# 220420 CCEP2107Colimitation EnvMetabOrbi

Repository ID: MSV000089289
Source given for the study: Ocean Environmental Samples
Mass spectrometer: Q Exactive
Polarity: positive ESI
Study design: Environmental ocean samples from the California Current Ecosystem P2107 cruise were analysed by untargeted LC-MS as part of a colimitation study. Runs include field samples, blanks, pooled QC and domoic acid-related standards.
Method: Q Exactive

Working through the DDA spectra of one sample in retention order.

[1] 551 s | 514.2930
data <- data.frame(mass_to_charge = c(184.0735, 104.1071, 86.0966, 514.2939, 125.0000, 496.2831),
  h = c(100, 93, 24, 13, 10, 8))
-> lysophosphatidylcholine; LPC 18:5; C26H44NO7P; [M+H]+. The chain is known only by its carbons and double bonds.
Peak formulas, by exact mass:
514.2939 precursor
496.2831 C26H43NO6P+ (loss of H2O)
184.0735 C5H15NO4P+
125.0000 C2H6O4P+
104.1071 C5H14NO+
86.0966 C5H12N+

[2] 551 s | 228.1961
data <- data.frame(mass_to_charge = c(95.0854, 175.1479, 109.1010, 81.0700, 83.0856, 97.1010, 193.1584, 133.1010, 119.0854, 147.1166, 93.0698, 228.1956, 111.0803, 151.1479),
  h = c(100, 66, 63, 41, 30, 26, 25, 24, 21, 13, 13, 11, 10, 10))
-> The ion is C13H26NO2+. Likely class: Fatty Acyls.
Peak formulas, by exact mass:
228.1956 precursor
193.1584 C13H21O+ (loss of H2O + NH3)
175.1479 C13H19+ (loss of 2 H2O + NH3)
151.1479 C11H19+ (loss of C2H7NO2)
147.1166 C11H15+ (loss of C2H11NO2)
133.1010 C10H13+ (loss of C3H13NO2)
119.0854 C9H11+
111.0803 C7H11O+
109.1010 C8H13+
97.1010 C7H13+
95.0854 C7H11+
93.0698 C7H9+
83.0856 C6H11+
81.0700 C6H9+

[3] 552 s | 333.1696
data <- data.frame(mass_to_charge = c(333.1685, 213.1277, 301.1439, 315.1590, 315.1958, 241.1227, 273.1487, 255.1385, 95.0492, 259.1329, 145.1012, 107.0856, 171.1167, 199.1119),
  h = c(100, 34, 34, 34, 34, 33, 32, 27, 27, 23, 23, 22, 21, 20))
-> The ion is C19H25O5+.
Peak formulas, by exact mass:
333.1685 precursor
315.1590 C19H23O4+ (loss of H2O)
301.1439 C18H21O4+ (loss of CH4O)
273.1487 C17H21O3+ (loss of C2H4O2)
259.1329 C16H19O3+ (loss of C3H6O2)
255.1385 C17H19O2+ (loss of C2H6O3)
241.1227 C16H17O2+ (loss of C3H8O3)
213.1277 C15H17O+
199.1119 C14H15O+
171.1167 C13H15+
145.1012 C11H13+
107.0856 C8H11+
95.0492 C6H7O+

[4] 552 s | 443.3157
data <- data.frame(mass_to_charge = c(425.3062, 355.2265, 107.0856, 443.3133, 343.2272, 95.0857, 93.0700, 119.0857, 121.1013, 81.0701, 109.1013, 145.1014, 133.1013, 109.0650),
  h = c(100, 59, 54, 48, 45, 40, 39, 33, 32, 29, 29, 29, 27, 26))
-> The ion is C28H43O4+.
Peak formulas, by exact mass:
443.3133 precursor
425.3062 C28H41O3+ (loss of H2O)
355.2265 C23H31O3+ (loss of C5H12O)
343.2272 C22H31O3+
145.1014 C11H13+
133.1013 C10H13+
121.1013 C9H13+
119.0857 C9H11+
109.1013 C8H13+
109.0650 C7H9O+
107.0856 C8H11+
95.0857 C7H11+
93.0700 C7H9+
81.0701 C6H9+

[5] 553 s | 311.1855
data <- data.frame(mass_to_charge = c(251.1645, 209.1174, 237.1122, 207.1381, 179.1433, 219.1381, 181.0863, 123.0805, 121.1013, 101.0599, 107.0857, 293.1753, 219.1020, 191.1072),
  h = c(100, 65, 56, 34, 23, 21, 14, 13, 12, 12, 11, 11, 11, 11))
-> The ion is C17H27O5+.
Peak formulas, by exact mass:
293.1753 C17H25O4+ (loss of H2O)
251.1645 C15H23O3+ (loss of C2H4O2)
237.1122 C13H17O4+ (loss of C4H10O)
219.1381 C14H19O2+ (loss of C3H8O3)
209.1174 C12H17O3+
207.1381 C13H19O2+
191.1072 C12H15O2+
181.0863 C10H13O3+
179.1433 C12H19O+
123.0805 C8H11O+
121.1013 C9H13+
107.0857 C8H11+
101.0599 C5H9O2+

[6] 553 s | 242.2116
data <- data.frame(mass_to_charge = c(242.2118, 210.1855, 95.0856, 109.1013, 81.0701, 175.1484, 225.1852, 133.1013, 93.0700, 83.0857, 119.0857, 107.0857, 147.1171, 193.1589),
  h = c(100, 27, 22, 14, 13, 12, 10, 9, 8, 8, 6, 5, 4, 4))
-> The ion is C14H28NO2+.
Peak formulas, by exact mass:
242.2118 precursor
225.1852 C14H25O2+ (loss of NH3)
210.1855 C13H24NO+ (loss of CH4O)
193.1589 C13H21O+ (loss of CH7NO)
175.1484 C13H19+ (loss of CH9NO2)
147.1171 C11H15+ (loss of C3H13NO2)
133.1013 C10H13+
119.0857 C9H11+
109.1013 C8H13+
107.0857 C8H11+
95.0856 C7H11+
93.0700 C7H9+
83.0857 C6H11+
81.0701 C6H9+

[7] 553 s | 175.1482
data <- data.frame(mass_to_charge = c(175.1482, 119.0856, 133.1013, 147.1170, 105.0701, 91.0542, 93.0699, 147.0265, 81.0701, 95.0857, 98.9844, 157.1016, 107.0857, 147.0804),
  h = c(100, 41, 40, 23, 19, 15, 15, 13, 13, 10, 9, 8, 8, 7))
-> The ion is C13H19+. May be an in-source fragment.
Peak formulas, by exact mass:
175.1482 precursor
147.1170 C11H15+ (loss of C2H4)
133.1013 C10H13+ (loss of C3H6)
119.0856 C9H11+ (loss of C4H8)
107.0857 C8H11+ (loss of C5H8)
105.0701 C8H9+ (loss of C5H10)
95.0857 C7H11+ (loss of C6H8)
93.0699 C7H9+ (loss of C6H10)
91.0542 C7H7+ (loss of C6H12)
81.0701 C6H9+ (loss of C7H10)

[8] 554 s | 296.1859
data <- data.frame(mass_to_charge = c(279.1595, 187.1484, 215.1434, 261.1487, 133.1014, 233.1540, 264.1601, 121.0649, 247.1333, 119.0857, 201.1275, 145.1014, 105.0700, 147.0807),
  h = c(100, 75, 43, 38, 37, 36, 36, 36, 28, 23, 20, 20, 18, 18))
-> The ion is C16H26NO4+.
Peak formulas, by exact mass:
279.1595 C16H23O4+ (loss of NH3)
264.1601 C15H22NO3+ (loss of CH4O)
261.1487 C16H21O3+ (loss of H2O + NH3)
247.1333 C15H19O3+ (loss of CH7NO)
233.1540 C15H21O2+ (loss of CH5NO2)
215.1434 C15H19O+ (loss of CH7NO3)
201.1275 C14H17O+ (loss of C2H9NO3)
187.1484 C14H19+
147.0807 C10H11O+
145.1014 C11H13+
133.1014 C10H13+
121.0649 C8H9O+
119.0857 C9H11+
105.0700 C8H9+

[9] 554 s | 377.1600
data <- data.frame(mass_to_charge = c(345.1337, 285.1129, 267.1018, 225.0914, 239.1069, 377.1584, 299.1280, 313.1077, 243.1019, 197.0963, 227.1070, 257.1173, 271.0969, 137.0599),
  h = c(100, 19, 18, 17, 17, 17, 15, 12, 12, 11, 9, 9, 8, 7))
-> C20H25O7+; most likely C20H24O7 as [M+H]+. No structure assigned.
Peak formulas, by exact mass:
377.1584 precursor
345.1337 C19H21O6+ (loss of CH4O)
313.1077 C18H17O5+ (loss of C2H8O2)
299.1280 C18H19O4+ (loss of C2H6O3)
285.1129 C17H17O4+ (loss of C3H8O3)
271.0969 C16H15O4+
267.1018 C17H15O3+
257.1173 C16H17O3+
243.1019 C15H15O3+
239.1069 C16H15O2+
227.1070 C15H15O2+
225.0914 C15H13O2+
197.0963 C14H13O+
137.0599 C8H9O2+

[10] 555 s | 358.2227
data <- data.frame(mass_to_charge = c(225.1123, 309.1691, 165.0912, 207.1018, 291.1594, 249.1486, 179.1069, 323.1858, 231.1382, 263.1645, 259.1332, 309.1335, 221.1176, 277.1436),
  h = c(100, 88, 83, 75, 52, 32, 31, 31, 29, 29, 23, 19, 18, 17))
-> C18H32NO6+; most likely C18H28O6 as [M+NH4]+. No structure assigned.
Peak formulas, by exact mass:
323.1858 C18H27O5+ (loss of H2O + NH3)
309.1691 C17H25O5+ (loss of CH7NO)
291.1594 C17H23O4+ (loss of CH9NO2)
277.1436 C16H21O4+ (loss of C2H11NO2)
263.1645 C16H23O3+ (loss of C2H9NO3)
259.1332 C16H19O3+ (loss of C2H13NO3)
249.1486 C15H21O3+
231.1382 C15H19O2+
225.1123 C12H17O4+
179.1069 C11H15O2+
165.0912 C10H13O2+

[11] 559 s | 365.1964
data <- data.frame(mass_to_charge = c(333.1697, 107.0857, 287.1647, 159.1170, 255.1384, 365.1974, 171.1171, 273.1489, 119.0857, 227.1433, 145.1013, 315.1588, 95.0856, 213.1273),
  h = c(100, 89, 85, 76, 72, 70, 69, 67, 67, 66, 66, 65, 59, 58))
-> C20H29O6+; most likely C20H28O6 as [M+H]+. No structure assigned.
Peak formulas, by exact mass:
365.1974 precursor
333.1697 C19H25O5+ (loss of CH4O)
315.1588 C19H23O4+ (loss of CH6O2)
287.1647 C18H23O3+ (loss of C2H6O3)
273.1489 C17H21O3+ (loss of C3H8O3)
255.1384 C17H19O2+
227.1433 C16H19O+
213.1273 C15H17O+
171.1171 C13H15+
159.1170 C12H15+
145.1013 C11H13+
119.0857 C9H11+
107.0857 C8H11+
95.0856 C7H11+

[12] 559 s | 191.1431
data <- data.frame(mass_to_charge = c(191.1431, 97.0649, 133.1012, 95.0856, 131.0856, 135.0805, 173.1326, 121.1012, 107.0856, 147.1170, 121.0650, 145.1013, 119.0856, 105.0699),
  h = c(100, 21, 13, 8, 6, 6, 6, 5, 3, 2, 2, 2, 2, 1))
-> The ion is C13H19O+.
Peak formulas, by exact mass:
191.1431 precursor
173.1326 C13H17+ (loss of H2O)
147.1170 C11H15+ (loss of C2H4O)
145.1013 C11H13+ (loss of C2H6O)
135.0805 C9H11O+ (loss of C4H8)
133.1012 C10H13+ (loss of C3H6O)
131.0856 C10H11+ (loss of C3H8O)
121.1012 C9H13+ (loss of C4H6O)
121.0650 C8H9O+ (loss of C5H10)
119.0856 C9H11+ (loss of C4H8O)
107.0856 C8H11+ (loss of C5H8O)
105.0699 C8H9+ (loss of C5H10O)
97.0649 C6H9O+ (loss of C7H10)
95.0856 C7H11+ (loss of C6H8O)
